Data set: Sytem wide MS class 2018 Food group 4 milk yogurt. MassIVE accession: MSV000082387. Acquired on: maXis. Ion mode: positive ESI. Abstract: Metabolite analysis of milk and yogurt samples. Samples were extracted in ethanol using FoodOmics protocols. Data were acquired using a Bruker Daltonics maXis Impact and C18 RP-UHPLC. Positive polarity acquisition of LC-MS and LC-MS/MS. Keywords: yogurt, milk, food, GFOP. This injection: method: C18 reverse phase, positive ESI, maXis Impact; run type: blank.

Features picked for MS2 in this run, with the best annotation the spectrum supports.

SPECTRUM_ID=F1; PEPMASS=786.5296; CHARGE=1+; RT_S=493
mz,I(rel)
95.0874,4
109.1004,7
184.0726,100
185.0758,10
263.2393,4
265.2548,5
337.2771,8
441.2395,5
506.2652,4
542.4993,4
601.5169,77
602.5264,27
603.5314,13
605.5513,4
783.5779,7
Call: Lipid: PS 36:3 (C42H76NO10P, [M+H]+).
Peak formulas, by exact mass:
109.1004: C8H13+
441.2395: C23H38O6P+
601.5169: C39H69O4+
602.5264: C35H73NO4P+

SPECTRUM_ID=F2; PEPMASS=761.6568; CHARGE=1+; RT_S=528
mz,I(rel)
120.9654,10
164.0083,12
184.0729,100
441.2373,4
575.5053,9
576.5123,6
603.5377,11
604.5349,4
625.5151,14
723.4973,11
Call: SM 38:0;O2, C43H89N2O6P, [M+H]+; sphingomyelin by its class-specific fragments. Sum composition; the individual chains are not resolved.

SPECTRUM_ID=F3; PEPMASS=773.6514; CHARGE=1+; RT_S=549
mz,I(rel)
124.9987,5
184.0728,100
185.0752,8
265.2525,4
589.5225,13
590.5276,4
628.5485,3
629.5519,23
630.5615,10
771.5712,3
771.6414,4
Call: sphingomyelin; SM 39:1;O2; C44H89N2O6P; [M+H]+. Only the total of carbons and double bonds is known.
Peak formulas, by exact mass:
265.2525: C18H33O+

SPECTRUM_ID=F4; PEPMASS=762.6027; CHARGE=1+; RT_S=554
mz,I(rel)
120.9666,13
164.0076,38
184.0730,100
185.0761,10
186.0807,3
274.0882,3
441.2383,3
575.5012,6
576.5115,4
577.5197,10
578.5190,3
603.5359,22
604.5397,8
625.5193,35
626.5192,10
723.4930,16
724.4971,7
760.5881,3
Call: Lipid: PC 34:0 (C42H84NO8P, [M+H]+). Sum composition; the individual chains are not resolved.
Peak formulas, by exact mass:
576.5115: C33H71NO4P+
625.5193: C41H69O4+

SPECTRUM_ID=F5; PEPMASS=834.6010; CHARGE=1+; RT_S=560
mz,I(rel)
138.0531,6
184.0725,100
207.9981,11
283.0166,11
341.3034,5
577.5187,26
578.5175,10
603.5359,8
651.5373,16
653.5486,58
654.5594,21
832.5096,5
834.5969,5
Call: Level 3: PC 40:6 | C48H84NO8P | [M+H]+. Only the total of carbons and double bonds is known.
Peak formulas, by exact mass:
341.3034: C21H41O3+
577.5187: C37H69O4+
651.5373: C46H69NO+•
654.5594: C46H72NO+
834.5969: precursor

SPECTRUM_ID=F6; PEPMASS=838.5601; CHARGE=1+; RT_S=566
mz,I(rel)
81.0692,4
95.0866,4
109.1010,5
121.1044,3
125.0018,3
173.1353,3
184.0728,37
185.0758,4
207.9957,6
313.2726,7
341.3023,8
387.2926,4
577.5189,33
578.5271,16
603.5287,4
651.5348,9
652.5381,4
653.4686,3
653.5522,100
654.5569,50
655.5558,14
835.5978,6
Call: phosphatidylserine; PS 40:5; C46H80NO10P; [M+H]+.
Peak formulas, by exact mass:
81.0692: C6H9+
109.1010: C8H13+
313.2726: C19H37O3+
341.3023: C21H41O3+
577.5189: C37H69O4+
651.5348: C43H71O4+
654.5569: C39H77NO4P+

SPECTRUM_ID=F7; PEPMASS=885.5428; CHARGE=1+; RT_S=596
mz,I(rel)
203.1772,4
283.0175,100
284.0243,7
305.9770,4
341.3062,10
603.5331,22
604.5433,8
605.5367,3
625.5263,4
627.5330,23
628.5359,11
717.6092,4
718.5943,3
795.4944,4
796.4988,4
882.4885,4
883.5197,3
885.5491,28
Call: [M+Na]+ of PI 36:2, C45H83O13P. Estimated probability 0.92.
Peak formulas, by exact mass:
283.0175: C6H13NaO9P+
603.5331: C39H71O4+
885.5491: precursor

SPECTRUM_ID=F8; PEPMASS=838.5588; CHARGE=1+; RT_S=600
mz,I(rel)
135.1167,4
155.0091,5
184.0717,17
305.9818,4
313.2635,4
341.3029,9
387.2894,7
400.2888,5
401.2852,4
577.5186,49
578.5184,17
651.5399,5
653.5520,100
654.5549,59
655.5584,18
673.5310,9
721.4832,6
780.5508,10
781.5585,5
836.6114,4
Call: phosphatidylserine; PS 40:5; C46H80NO10P; [M+H]+.
Peak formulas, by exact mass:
155.0091: C3H8O5P+
341.3029: C21H41O3+
387.2894: C25H39O3+
577.5186: C37H69O4+
654.5549: C39H77NO4P+
673.5310: C42H74O4P+
780.5508: C44H79NO8P+
